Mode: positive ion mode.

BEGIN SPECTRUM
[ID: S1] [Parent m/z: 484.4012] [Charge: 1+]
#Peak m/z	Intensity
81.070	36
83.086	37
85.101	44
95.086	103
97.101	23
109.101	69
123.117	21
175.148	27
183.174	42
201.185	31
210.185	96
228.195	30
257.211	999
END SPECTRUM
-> Composition C28H54NO5+; not identified further. Class: Glycerolipids. Confidence 0.96. Eluted at 416 s.
Assigned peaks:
  257.211 = C15H29O3+
  210.185 = C13H24NO+
  183.174 = C12H23O+
  109.101 = C8H13+
  95.086 = C7H11+
  85.101 = C6H13+

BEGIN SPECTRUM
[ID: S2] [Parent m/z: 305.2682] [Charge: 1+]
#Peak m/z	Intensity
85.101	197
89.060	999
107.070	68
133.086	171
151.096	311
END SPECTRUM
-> Composition C17H37O4+; not identified further. Class: Organooxygen compounds. Confidence 1.00. Eluted at 428 s.
Assigned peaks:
  151.096 = C6H15O4+ (loss of C11H22)
  107.070 = C4H11O3+ (loss of C13H26O)
  85.101 = C6H13+

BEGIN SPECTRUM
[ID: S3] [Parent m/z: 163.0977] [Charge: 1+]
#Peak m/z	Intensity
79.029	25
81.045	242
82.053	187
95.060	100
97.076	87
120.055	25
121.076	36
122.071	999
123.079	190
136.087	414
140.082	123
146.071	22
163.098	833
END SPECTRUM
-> Composition C8H11N4+; not identified further. Confidence 1.00. Eluted at 434 s.
Assigned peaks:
  163.098 = precursor
  136.087 = C7H10N3+ (loss of HCN)
  123.079 = C6H9N3+•
  122.071 = C6H8N3+ (loss of C2H3N)
  97.076 = C5H9N2+ (loss of C3H2N2)
  95.060 = C5H7N2+ (loss of C3H4N2)
  81.045 = C4H5N2+ (loss of C4H6N2)

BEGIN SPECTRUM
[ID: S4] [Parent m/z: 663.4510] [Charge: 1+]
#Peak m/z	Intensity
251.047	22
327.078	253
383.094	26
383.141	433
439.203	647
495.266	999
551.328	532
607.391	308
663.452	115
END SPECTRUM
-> C42H63O4P, seen as [M+H]+. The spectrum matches Tris(2,4-di-tert-butylphenyl)phosphate, CC(C)(C)c1ccc(OP(=O)(Oc2ccc(C(C)(C)C)cc2C(C)(C)C)Oc2ccc(C(C)(C)C)cc2C(C)(C)C)c(C(C)(C)C)c1 (MSI level 2). No standard was run, so an isomer is possible. Belongs to Organic acids and derivatives > Organic phosphoric acids and derivatives. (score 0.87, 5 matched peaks). Eluted at 436 s.
Assigned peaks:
  663.452 = precursor
  607.391 = C38H56O4P+ (loss of C4H8)
  551.328 = C34H48O4P+ (loss of C8H16)
  495.266 = C30H40O4P+ (loss of C12H24)
  439.203 = C26H32O4P+
  383.141 = C22H24O4P+

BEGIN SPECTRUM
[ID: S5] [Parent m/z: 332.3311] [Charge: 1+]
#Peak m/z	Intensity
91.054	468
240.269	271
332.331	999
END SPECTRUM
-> Composition C23H42N+; not identified further. Class: Benzene and substituted derivatives. Confidence 1.00. Eluted at 443 s.
Assigned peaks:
  332.331 = precursor
  240.269 = C16H34N+ (loss of C7H8)
  91.054 = C7H7+

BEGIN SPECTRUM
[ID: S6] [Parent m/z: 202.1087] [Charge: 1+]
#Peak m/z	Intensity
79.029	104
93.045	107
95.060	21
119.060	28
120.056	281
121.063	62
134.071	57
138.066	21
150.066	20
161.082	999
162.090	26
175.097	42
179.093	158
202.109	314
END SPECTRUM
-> Composition C10H12N5+; not identified further. Confidence 0.99. Eluted at 452 s.
Assigned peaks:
  202.109 = precursor
  175.097 = C9H11N4+ (loss of HCN)
  161.082 = C8H9N4+ (loss of C2H3N)
  134.071 = C7H8N3+ (loss of C3H4N2)
  120.056 = C6H6N3+ (loss of C4H6N2)
  93.045 = C5H5N2+ (loss of C5H7N3)
  79.029 = C4H3N2+ (loss of C6H9N3)

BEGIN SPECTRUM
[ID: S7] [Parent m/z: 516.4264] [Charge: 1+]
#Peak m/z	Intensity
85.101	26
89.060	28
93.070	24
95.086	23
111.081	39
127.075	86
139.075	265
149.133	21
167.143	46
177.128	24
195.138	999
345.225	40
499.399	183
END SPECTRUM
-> Formula C29H54O6 ([M+NH4]+), rings plus double bonds: 3. No structure assigned. Eluted at 453 s.
Assigned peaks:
  499.399 = C29H55O6+ (loss of NH3)
  195.138 = C12H19O2+
  167.143 = C11H19O+
  139.075 = C8H11O2+
  127.075 = C7H11O2+

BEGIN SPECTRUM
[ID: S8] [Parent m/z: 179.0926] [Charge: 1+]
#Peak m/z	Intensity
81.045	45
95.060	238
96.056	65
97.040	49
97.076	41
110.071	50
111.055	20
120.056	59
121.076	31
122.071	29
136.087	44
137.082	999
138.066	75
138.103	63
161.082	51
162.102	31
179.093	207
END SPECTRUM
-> Composition C8H11N4O+; not identified further. Confidence 0.96. Eluted at 461 s.
Assigned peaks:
  179.093 = precursor
  161.082 = C8H9N4+ (loss of H2O)
  138.066 = C6H8N3O+ (loss of C2H3N)
  137.082 = C6H9N4+ (loss of C2H2O)
  136.087 = C7H10N3+ (loss of HNCO)
  120.056 = C6H6N3+ (loss of C2H5NO)
  110.071 = C5H8N3+ (loss of C3H3NO)
  97.076 = C5H9N2+ (loss of C3H2N2O)
  97.040 = C4H5N2O+ (loss of C4H6N2)
  96.056 = C4H6N3+ (loss of C4H5NO)
  95.060 = C5H7N2+ (loss of C3H4N2O)
  81.045 = C4H5N2+ (loss of C4H6N2O)

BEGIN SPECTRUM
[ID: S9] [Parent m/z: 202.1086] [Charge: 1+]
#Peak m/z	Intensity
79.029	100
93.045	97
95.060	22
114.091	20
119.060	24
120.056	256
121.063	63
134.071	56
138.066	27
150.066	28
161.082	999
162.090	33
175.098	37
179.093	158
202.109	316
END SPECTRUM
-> Composition C10H12N5+; not identified further. Confidence 0.99. Eluted at 475 s.
Assigned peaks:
  202.109 = precursor
  161.082 = C8H9N4+ (loss of C2H3N)
  134.071 = C7H8N3+ (loss of C3H4N2)
  120.056 = C6H6N3+ (loss of C4H6N2)
  93.045 = C5H5N2+ (loss of C5H7N3)
  79.029 = C4H3N2+ (loss of C6H9N3)

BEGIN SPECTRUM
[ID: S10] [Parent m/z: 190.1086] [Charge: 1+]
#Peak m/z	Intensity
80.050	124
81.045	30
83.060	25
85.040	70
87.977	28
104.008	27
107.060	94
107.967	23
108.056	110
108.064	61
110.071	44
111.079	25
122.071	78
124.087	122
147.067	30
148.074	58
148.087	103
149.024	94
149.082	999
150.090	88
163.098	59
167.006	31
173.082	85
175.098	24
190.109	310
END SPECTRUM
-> Composition C9H12N5+; not identified further. Confidence 0.99. Eluted at 480 s.
Assigned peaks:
  190.109 = precursor
  173.082 = C9H9N4+ (loss of NH3)
  163.098 = C8H11N4+ (loss of HCN)
  149.082 = C7H9N4+ (loss of C2H3N)
  148.087 = C8H10N3+ (loss of CH2N2)
  124.087 = C6H10N3+ (loss of C3H2N2)
  122.071 = C6H8N3+ (loss of C3H4N2)
  110.071 = C5H8N3+ (loss of C4H4N2)
  108.056 = C5H6N3+ (loss of C4H6N2)
  107.060 = C6H7N2+ (loss of C3H5N3)
  80.050 = C5H6N+ (loss of C4H6N4)

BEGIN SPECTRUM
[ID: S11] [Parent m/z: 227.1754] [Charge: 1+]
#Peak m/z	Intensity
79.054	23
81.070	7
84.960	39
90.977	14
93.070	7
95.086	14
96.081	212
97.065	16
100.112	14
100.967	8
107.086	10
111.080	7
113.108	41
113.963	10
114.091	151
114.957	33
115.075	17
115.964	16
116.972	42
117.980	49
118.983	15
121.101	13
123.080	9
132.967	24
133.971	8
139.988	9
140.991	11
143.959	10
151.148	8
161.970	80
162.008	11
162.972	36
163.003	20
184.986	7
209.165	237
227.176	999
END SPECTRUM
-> Composition C12H23N2O2+; not identified further. Confidence 1.00. Eluted at 489 s.
Assigned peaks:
  227.176 = precursor
  209.165 = C12H21N2O+ (loss of H2O)
  121.101 = C9H13+ (loss of C3H10N2O2)
  115.075 = C6H11O2+ (loss of C6H12N2)
  114.091 = C6H12NO+ (loss of C6H11NO)
  113.108 = C6H13N2+ (loss of C6H10O2)
  107.086 = C8H11+ (loss of C4H12N2O2)
  100.112 = C6H14N+ (loss of C6H9NO2)
  97.065 = C6H9O+ (loss of C6H14N2O)
  96.081 = C6H10N+ (loss of C6H13NO2)
  95.086 = C7H11+ (loss of C5H12N2O2)
  79.054 = C6H7+ (loss of C6H16N2O2)

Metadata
Source given for the study: environmental samples
Instrument: Q Exactive
Material: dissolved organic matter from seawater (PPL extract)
Extract: solid phase extraction (PPL), methanol
Method: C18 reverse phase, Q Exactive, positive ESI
Data set: Lab ETNP 2017 and 2018
Repository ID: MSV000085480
